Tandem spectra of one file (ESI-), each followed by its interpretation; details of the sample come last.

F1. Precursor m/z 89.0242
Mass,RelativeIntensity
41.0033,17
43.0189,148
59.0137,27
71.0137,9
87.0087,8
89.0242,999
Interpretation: Composition C3H5O3-; not identified further. It comes off at 3.8 min. Energy setting: 30.
Peak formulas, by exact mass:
  89.0242 = C3H5O3- precursor
  71.0137 = C3H3O2- loss of H2O
  59.0137 = C2H3O2- loss of CH2O
  43.0189 = C2H3O- loss of CH2O2
  41.0033 = C2HO- loss of CH4O2

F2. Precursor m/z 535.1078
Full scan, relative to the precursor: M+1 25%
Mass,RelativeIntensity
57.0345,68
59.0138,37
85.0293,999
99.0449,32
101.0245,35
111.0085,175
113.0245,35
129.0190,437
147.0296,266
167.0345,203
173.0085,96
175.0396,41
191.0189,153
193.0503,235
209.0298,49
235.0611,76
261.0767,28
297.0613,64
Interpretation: Ion C24H23O14-, likely [M-H]- of C24H24O14; structure open. Likely class: Organooxygen compounds. It comes off at 3.8 min. Energy setting: 30.
Peak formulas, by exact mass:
  297.0613 = C13H13O8-
  235.0611 = C12H11O5-
  209.0298 = C6H9O8-
  193.0503 = C10H9O4-
  191.0189 = C6H7O7-
  175.0396 = C10H7O3-
  173.0085 = C6H5O6-
  167.0345 = C8H7O4-
  147.0296 = C5H7O5-
  129.0190 = C5H5O4-
  111.0085 = C5H3O3-
  85.0293 = C4H5O2-
  57.0345 = C3H5O-
Structure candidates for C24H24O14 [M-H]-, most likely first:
  6% COc1cc(C=CC(=O)OC(C(=O)O)C(O)C(O)C(OC(=O)c2ccc(O)c(OC)c2)C(=O)O)ccc1O (in silico)
  3% COc1cc(C=CC(=O)OC(C(O)C(=O)O)C(O)C(OC(=O)c2ccc(O)c(OC)c2)C(=O)O)ccc1O (in silico)
  3% COc1cc(C=CC(=O)OC(C(=O)O)C(O)C(OC(=O)c2ccc(O)c(OC)c2)C(O)C(=O)O)ccc1O (in silico)
  88% not listed

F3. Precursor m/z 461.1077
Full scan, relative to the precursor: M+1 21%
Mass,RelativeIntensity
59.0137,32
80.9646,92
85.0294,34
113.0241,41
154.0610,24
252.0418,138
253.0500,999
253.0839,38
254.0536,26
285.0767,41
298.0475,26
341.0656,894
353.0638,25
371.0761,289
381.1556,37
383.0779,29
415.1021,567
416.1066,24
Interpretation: Composition C22H21O11-; not identified further. It comes off at 3.7 min. Energy setting: 30.
Peak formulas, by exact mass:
  415.1021 = C21H19O9- loss of CH2O2
  371.0761 = C19H15O8- loss of C3H6O3
  341.0656 = C18H13O7- loss of C4H8O4
  285.0767 = C16H13O5- loss of C6H8O6
  253.0500 = C15H9O4-
  252.0418 = C15H8O4-•
  113.0241 = C5H5O3-

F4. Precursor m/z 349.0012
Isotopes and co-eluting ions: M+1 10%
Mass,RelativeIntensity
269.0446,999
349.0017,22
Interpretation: Ion C15H9O8S-, likely [M-H]- of C15H10O8S; structure open. It comes off at 3.8 min. Energy setting: 30.
Peak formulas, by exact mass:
  349.0017 = C15H9O8S- precursor
  269.0446 = C15H9O5- loss of SO3

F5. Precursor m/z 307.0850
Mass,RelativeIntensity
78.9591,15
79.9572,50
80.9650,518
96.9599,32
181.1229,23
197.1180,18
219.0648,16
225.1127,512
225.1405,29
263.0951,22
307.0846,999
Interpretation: Composition C12H19O7S-; not identified further. It comes off at 3.7 min. Energy setting: 30.
Peak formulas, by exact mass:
  307.0846 = C12H19O7S- precursor
  263.0951 = C11H19O5S- loss of CO2
  225.1127 = C12H17O4- loss of H2O3S
  181.1229 = C11H17O2- loss of CH2O5S
  96.9599 = HO4S-
  80.9650 = HO3S-

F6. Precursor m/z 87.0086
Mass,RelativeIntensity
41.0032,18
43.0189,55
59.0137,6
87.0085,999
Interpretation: Composition C3H3O3-; not identified further. It comes off at 3.7 min. Energy setting: 30.
Peak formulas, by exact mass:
  87.0085 = C3H3O3- precursor
  59.0137 = C2H3O2- loss of CO
  43.0189 = C2H3O- loss of CO2
  41.0032 = C2HO- loss of CH2O2

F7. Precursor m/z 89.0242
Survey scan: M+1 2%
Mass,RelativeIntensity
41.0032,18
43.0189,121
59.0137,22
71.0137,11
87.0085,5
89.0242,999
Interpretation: Composition C3H5O3-; not identified further. It comes off at 3.7 min. Energy setting: 30.
Peak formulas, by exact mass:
  89.0242 = C3H5O3- precursor
  71.0137 = C3H3O2- loss of H2O
  59.0137 = C2H3O2- loss of CH2O
  43.0189 = C2H3O- loss of CH2O2
  41.0032 = C2HO- loss of CH4O2

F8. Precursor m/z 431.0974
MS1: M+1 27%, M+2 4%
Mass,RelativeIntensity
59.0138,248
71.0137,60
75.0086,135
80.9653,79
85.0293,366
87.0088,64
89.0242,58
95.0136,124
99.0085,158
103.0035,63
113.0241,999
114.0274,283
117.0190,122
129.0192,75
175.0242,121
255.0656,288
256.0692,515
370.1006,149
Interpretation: Ion C21H19O10-, likely [M-H]- of C21H20O10; structure open. It comes off at 3.7 min. Energy setting: 30.
Peak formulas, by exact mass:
  255.0656 = C15H11O4- loss of C6H8O6
  175.0242 = C6H7O6-
  129.0192 = C5H5O4-
  117.0190 = C4H5O4-
  113.0241 = C5H5O3-
  103.0035 = C3H3O4-
  99.0085 = C4H3O3-
  95.0136 = C5H3O2-
  89.0242 = C3H5O3-
  87.0088 = C3H3O3-
  85.0293 = C4H5O2-
  75.0086 = C2H3O3-
  71.0137 = C3H3O2-
  59.0138 = C2H3O2-

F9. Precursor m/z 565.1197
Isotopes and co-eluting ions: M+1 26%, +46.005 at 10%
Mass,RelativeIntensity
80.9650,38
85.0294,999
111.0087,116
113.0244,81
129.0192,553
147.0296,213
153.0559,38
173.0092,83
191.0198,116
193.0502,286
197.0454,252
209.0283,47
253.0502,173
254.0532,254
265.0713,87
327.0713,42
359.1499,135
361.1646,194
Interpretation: Ion C25H25O15-, likely [M-H]- of C25H26O15; structure open. Likely class: Organooxygen compounds. It comes off at 3.7 min. Energy setting: 30.
Peak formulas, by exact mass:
  327.0713 = C14H15O9-
  265.0713 = C13H13O6-
  253.0502 = C15H9O4-
  197.0454 = C9H9O5-
  193.0502 = C10H9O4-
  191.0198 = C6H7O7-
  173.0092 = C6H5O6-
  147.0296 = C5H7O5-
  129.0192 = C5H5O4-
  113.0244 = C5H5O3-
  111.0087 = C5H3O3-
  85.0294 = C4H5O2-
Structure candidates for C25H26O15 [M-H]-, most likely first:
  9% COc1cc(C=CC(=O)OC(C(=O)O)C(O)C(O)C(OC(=O)c2cc(OC)c(O)c(OC)c2)C(=O)O)ccc1O (in silico)
  4% COc1cc(C=CC(=O)OC(C(O)C(=O)O)C(O)C(OC(=O)c2cc(OC)c(O)c(OC)c2)C(=O)O)ccc1O (in silico)
  3% COc1cc(C=CC(=O)OC(C(OC(=O)c2cc(OC)c(O)c(OC)c2)C(=O)O)C(O)C(O)C(=O)O)ccc1O (in silico)
  84% not listed

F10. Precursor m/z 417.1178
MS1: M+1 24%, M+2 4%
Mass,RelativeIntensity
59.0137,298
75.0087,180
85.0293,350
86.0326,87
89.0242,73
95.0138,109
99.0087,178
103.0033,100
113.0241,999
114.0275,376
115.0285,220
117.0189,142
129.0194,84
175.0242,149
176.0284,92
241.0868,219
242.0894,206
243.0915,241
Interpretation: Ion C21H21O9-, likely [M-H]- of C21H22O9; structure open. It comes off at 3.9 min. Energy setting: 30.
Peak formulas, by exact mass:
  241.0868 = C15H13O3- loss of C6H8O6
  175.0242 = C6H7O6-
  129.0194 = C5H5O4-
  117.0189 = C4H5O4-
  113.0241 = C5H5O3-
  103.0033 = C3H3O4-
  99.0087 = C4H3O3-
  95.0138 = C5H3O2-
  89.0242 = C3H5O3-
  85.0293 = C4H5O2-
  75.0087 = C2H3O3-
  59.0137 = C2H3O2-
Structure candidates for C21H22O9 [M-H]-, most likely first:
  6% Equol 7-O-glucuronide, O=C(O)C1OC(Oc2ccc3c(c2)OCC(c2ccc(O)cc2)C3)C(O)C(O)C1O
  5% Equol 4'-O-glucuronide, O=C(O)C1OC(Oc2ccc(C3COc4cc(O)ccc4C3)cc2)C(O)C(O)C1O
  89% not listed

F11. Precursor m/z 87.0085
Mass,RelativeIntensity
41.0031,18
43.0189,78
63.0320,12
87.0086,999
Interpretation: Composition C3H3O3-; not identified further. It comes off at 3.8 min. Energy setting: 30.
Peak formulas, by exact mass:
  87.0086 = C3H3O3- precursor
  43.0189 = C2H3O- loss of CO2
  41.0031 = C2HO- loss of CH2O2

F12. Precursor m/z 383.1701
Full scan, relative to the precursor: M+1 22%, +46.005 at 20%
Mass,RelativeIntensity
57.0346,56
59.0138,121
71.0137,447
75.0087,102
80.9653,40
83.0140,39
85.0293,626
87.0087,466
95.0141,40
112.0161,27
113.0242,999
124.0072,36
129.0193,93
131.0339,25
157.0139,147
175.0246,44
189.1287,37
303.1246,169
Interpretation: Ion C19H27O8-, likely [M-H]- of C19H28O8; structure open. It comes off at 3.7 min. Energy setting: 30.
Peak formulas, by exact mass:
  175.0246 = C6H7O6-
  157.0139 = C6H5O5-
  129.0193 = C5H5O4-
  113.0242 = C5H5O3-
  87.0087 = C3H3O3-
  85.0293 = C4H5O2-
  75.0087 = C2H3O3-
  71.0137 = C3H3O2-
  59.0138 = C2H3O2-
  57.0346 = C3H5O-

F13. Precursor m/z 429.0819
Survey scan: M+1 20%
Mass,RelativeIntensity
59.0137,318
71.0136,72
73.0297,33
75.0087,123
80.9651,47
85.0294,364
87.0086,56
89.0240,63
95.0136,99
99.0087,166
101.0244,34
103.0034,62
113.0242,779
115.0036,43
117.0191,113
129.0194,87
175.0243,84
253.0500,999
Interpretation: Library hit: 3,4,5-trihydroxy-6-(5-hydroxy-4-oxo-2-phenylchromen-7-yl)oxyoxane-2-carboxylic acid; C21H18O10; [M-H]-; Oc1cc(OC2OC(C(=O)O)C(O)C(O)C2O)cc2oc(-c3ccccc3)cc(=O)c12. No standard was run, so an isomer is possible. Belongs to Phenylpropanoids and polyketides / Flavonoids. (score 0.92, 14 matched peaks). It comes off at 3.7 min. Energy setting: 30.
Peak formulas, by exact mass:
  253.0500 = C15H9O4- loss of C6H8O6
  175.0243 = C6H7O6-
  129.0194 = C5H5O4-
  117.0191 = C4H5O4-
  113.0242 = C5H5O3-
  103.0034 = C3H3O4-
  99.0087 = C4H3O3-
  95.0136 = C5H3O2-
  87.0086 = C3H3O3-
  85.0294 = C4H5O2-
  75.0087 = C2H3O3-
  71.0136 = C3H3O2-
  59.0137 = C2H3O2-

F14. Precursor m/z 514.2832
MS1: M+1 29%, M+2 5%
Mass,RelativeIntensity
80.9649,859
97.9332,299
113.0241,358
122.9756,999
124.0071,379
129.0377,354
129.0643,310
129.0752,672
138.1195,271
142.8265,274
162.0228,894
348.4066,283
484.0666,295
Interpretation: Composition C26H44NO7S-; not identified further. It comes off at 3.8 min. Energy setting: 30.
Peak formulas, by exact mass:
  162.0228 = C5H8NO3S-
  129.0377 = C6H9OS-
  124.0071 = C2H6NO3S-
  122.9756 = C2H3O4S-
  113.0241 = C5H5O3-
  80.9649 = HO3S-
Structure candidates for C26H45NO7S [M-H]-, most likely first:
  13% CC(CCC(=O)NCCS(=O)(=O)O)C1CCC2C3(O)CCC4CC(O)CCC4(C)C3CC(O)C12C
  5% taurohyocholic acid, CC(CCC(=O)NCCS(=O)(=O)O)C1CCC2C3C(O)C(O)C4CC(O)CCC4(C)C3CCC12C
  4% CC(CCC(=O)NCCS(=O)(=O)O)C1CCC2(O)C3C(O)CC4CC(O)CCC4(C)C3CCC12C
  78% not listed

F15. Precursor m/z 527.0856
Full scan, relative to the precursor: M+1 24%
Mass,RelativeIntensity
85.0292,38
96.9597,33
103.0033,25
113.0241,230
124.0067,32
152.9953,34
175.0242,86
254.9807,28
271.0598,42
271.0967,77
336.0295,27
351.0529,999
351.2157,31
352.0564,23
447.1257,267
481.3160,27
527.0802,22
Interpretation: Ion C22H23O13S-, likely [M-H]- of C22H24O13S; structure open. It comes off at 3.7 min. Energy setting: 30.
Peak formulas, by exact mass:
  527.0802 = C22H23O13S- precursor
  351.0529 = C16H15O7S- loss of C6H8O6
  271.0967 = C16H15O4-
  271.0598 = C15H11O5-
  175.0242 = C6H7O6-
  113.0241 = C5H5O3-

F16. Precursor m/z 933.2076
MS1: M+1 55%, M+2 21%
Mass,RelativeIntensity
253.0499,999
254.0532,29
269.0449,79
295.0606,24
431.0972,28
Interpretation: Not annotated. It comes off at 3.7 min. Energy setting: 30.

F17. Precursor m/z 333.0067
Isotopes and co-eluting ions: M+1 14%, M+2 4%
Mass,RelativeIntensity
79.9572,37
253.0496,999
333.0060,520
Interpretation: Ion C15H9O7S-, likely [M-H]- of C15H10O7S; structure open. It comes off at 3.8 min. Energy setting: 30.
Peak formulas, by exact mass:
  333.0060 = C15H9O7S- precursor
  253.0496 = C15H9O4- loss of SO3
Structure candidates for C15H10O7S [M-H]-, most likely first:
  10% Daidzein 4'-sulfate, O=c1c(-c2ccc(OS(=O)(=O)O)cc2)coc2cc(O)ccc12
  3% [3-(4-hydroxyphenyl)-4-oxochromen-7-yl] hydrogen sulfate, O=c1c(-c2ccc(O)cc2)coc2cc(OS(=O)(=O)O)ccc12
  87% not listed

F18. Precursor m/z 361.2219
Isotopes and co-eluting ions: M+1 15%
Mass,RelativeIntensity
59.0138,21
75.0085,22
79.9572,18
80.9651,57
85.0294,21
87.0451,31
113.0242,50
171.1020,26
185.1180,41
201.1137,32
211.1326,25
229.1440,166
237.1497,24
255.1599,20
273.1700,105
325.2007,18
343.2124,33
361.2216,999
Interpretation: Ion C18H33O7-, likely [M-H]- of C18H34O7; structure open. It comes off at 3.8 min. Energy setting: 30.
Peak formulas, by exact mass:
  361.2216 = C18H33O7- precursor
  343.2124 = C18H31O6- loss of H2O
  325.2007 = C18H29O5- loss of 2 H2O
  273.1700 = C14H25O5- loss of C4H8O2
  255.1599 = C14H23O4- loss of C4H10O3
  229.1440 = C12H21O4- loss of C6H12O3
  211.1326 = C12H19O3- loss of C6H14O4
  201.1137 = C10H17O4- loss of C8H16O3
  185.1180 = C10H17O3- loss of C8H16O4
  171.1020 = C9H15O3- loss of C9H18O4
  113.0242 = C5H5O3-
  87.0451 = C4H7O2-
  85.0294 = C4H5O2-
  75.0085 = C2H3O3-
  59.0138 = C2H3O2-
Structure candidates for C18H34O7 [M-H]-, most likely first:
  7% CCC(O)C(O)CC(O)C(O)C=CC(O)CCCCCCCC(=O)O (in silico)
  4% CCC(O)C(O)CC1OC(C(O)CCCCCCCC(=O)O)CC1O (in silico)
  89% not listed

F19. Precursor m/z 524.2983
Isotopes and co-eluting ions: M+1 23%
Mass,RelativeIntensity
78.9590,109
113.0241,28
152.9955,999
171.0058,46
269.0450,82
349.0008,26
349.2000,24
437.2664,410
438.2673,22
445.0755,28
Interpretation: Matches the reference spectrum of LPS 18:0: C24H48NO9P, ion [M-H]-. Branching and the place of the chain on the backbone are not determined. Compound class: lysophosphatidylserine. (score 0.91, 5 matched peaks). It comes off at 3.8 min. Energy setting: 30.
Peak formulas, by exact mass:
  437.2664 = C21H42O7P- loss of C3H5NO2
  171.0058 = C3H8O6P-
  152.9955 = C3H6O5P-
  78.9590 = O3P-

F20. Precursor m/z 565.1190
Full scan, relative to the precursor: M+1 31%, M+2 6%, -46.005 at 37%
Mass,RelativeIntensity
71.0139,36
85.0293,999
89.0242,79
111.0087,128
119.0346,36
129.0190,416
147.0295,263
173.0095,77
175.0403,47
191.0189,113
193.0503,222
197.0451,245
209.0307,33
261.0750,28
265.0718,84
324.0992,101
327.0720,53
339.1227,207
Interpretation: Composition C25H25O15-; not identified further. Likely class: Organooxygen compounds. It comes off at 3.8 min. Energy setting: 30.
Peak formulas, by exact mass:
  339.1227 = C20H19O5-
  327.0720 = C14H15O9-
  324.0992 = C19H16O5-•
  265.0718 = C13H13O6-
  197.0451 = C9H9O5-
  193.0503 = C10H9O4-
  191.0189 = C6H7O7-
  175.0403 = C10H7O3-
  173.0095 = C6H5O6-
  147.0295 = C5H7O5-
  129.0190 = C5H5O4-
  111.0087 = C5H3O3-
  89.0242 = C3H5O3-
  85.0293 = C4H5O2-

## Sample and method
Source: Mus musculus
MS platform: Thermo Orbitrap Exploris 120
This injection: time: 8 weeks; strain: C57BL/6J; material: ileal contents; treatment: sodium fluoride (gavage); extract: 80% methanol-water; dose: 12 mg/kg
Study: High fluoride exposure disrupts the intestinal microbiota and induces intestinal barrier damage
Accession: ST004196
